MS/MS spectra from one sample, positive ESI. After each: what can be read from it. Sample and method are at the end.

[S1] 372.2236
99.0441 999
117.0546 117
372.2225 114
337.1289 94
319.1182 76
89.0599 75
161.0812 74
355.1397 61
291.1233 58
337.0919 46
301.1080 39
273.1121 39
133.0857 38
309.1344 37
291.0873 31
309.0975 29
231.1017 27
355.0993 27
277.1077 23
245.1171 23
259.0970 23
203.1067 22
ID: Ion C15H34NO9+, likely [M+NH4]+ of C15H30O9; structure open. (p = 0.98). Eluted at 3.7 min.
Peaks: 372.2225 C15H34NO9+ (precursor); 161.0812 C7H13O4+; 117.0546 C5H9O3+; 99.0441 C5H7O2+; 89.0599 C4H9O2+

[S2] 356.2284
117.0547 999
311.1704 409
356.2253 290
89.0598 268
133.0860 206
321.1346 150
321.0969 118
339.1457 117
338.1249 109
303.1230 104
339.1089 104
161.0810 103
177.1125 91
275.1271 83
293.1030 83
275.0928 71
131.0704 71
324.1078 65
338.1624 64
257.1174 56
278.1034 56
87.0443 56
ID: Ion C15H34NO8+, likely [M+NH4]+ of C15H30O8; structure open. (p = 0.96). Eluted at 3.8 min.
Peaks: 356.2253 C15H34NO8+ (precursor); 311.1704 C13H27O8+ loss of C2H7N; 177.1125 C8H17O4+ loss of C7H17NO4; 161.0810 C7H13O4+ loss of C8H21NO4; 133.0860 C6H13O3+; 131.0704 C6H11O3+; 117.0547 C5H9O3+; 89.0598 C4H9O2+; 87.0443 C4H7O2+

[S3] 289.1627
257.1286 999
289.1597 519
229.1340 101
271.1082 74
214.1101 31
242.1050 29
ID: No annotation. Eluted at 3.7 min.

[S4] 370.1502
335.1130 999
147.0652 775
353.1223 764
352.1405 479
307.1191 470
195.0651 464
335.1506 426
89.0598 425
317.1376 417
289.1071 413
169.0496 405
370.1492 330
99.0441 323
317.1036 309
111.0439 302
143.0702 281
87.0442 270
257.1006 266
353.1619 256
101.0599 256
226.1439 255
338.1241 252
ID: Ion formula C17H24NO8+; adduct and structure open. (p = 1.00). Eluted at 3.7 min.
Peaks: 370.1492 C17H24NO8+ (precursor); 353.1223 C17H21O8+ loss of NH3; 338.1241 C16H20NO7+ loss of CH4O; 335.1130 C17H19O7+ loss of H2O + NH3; 289.1071 C16H17O5+ loss of CH7NO3; 226.1439 C12H20NO3+ loss of C5H4O5; 195.0651 C10H11O4+ loss of C7H13NO4; 169.0496 C8H9O4+; 147.0652 C6H11O4+; 143.0702 C7H11O3+; 111.0439 C6H7O2+; 101.0599 C5H9O2+; 99.0441 C5H7O2+; 89.0598 C4H9O2+; 87.0442 C4H7O2+

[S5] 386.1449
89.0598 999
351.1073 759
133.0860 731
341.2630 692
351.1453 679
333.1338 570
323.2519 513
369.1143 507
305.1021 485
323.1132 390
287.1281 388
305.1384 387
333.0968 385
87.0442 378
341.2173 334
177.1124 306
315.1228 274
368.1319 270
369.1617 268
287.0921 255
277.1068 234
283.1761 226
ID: Ion C17H24NO9+, likely [M+NH4]+ of C17H20O9; structure open. (p = 0.95). Eluted at 3.8 min.
Peaks: 351.1073 C17H19O8+ loss of H2O + NH3; 333.0968 C17H17O7+ loss of 2 H2O + NH3; 323.1132 C16H19O7+ loss of CH5NO2; 305.1021 C16H17O6+ loss of CH7NO3; 287.0921 C16H15O5+ loss of CH9NO4; 277.1068 C15H17O5+ loss of C2H7NO4; 177.1124 C8H17O4+; 133.0860 C6H13O3+; 89.0598 C4H9O2+; 87.0442 C4H7O2+

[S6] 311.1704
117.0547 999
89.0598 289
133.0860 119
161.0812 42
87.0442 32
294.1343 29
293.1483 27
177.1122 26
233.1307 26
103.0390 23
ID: Ion formula C13H27O8+; adduct and structure open. (p = 1.00) Co-elutes with S2, which gives this ion as a fragment: possibly formed in the source. Eluted at 3.8 min.
Peaks: 161.0812 C7H13O4+ loss of C6H14O4; 133.0860 C6H13O3+ loss of C7H14O5; 117.0547 C5H9O3+ loss of C8H18O5; 89.0598 C4H9O2+

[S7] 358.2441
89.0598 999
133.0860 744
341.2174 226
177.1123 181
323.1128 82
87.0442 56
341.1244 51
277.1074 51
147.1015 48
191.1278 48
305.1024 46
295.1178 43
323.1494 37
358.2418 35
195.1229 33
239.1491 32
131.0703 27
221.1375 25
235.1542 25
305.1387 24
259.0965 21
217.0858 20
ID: Ion C15H36NO8+, likely [M+NH4]+ of C15H32O8; structure open. (p = 0.97). Eluted at 3.8 min.
Peaks: 358.2418 C15H36NO8+ (precursor); 341.2174 C15H33O8+ loss of NH3; 191.1278 C9H19O4+ loss of C6H17NO4; 177.1123 C8H17O4+ loss of C7H19NO4; 147.1015 C7H15O3+; 133.0860 C6H13O3+; 89.0598 C4H9O2+; 87.0442 C4H7O2+
Candidates for C15H32O8 [M+NH4]+, with the chance of each: COCCOCCOCCOCCOCCOCCOCCO: 0.30; OCCCOCCOCCOCCOCCOCCOCCO: 0.19; CC(O)COCCOCCOCCOCCOCCOCCO: 0.17; CC(CO)OCCOCCOCCOCCOCCOCCO (in silico): 0.03; not listed: 0.31

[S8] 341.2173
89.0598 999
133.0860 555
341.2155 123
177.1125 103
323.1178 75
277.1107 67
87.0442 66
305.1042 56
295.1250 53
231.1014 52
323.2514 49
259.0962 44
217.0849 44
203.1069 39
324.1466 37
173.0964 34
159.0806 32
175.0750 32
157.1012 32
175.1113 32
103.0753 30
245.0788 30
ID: Ion C15H33O8+, likely [M+H]+ of C15H32O8; structure open. (p = 0.96). Eluted at 3.8 min.
Peaks: 341.2155 C15H33O8+ (precursor); 177.1125 C8H17O4+ loss of C7H16O4; 133.0860 C6H13O3+; 89.0598 C4H9O2+; 87.0442 C4H7O2+
Candidates for C15H32O8 [M+H]+, with the chance of each: COCCOCCOCCOCCOCCOCCOCCO: 0.14; not listed: 0.86

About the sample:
Source given for the study: environmental samples
Instrument: Q Exactive
Preparation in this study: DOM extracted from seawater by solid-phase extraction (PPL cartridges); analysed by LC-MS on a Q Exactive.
Method: Q Exactive LC-MS
Extract: solid-phase extraction (PPL)
Material: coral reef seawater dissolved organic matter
Setting: coral reef
Project: DOM - Curacao Coral Reef
Accession: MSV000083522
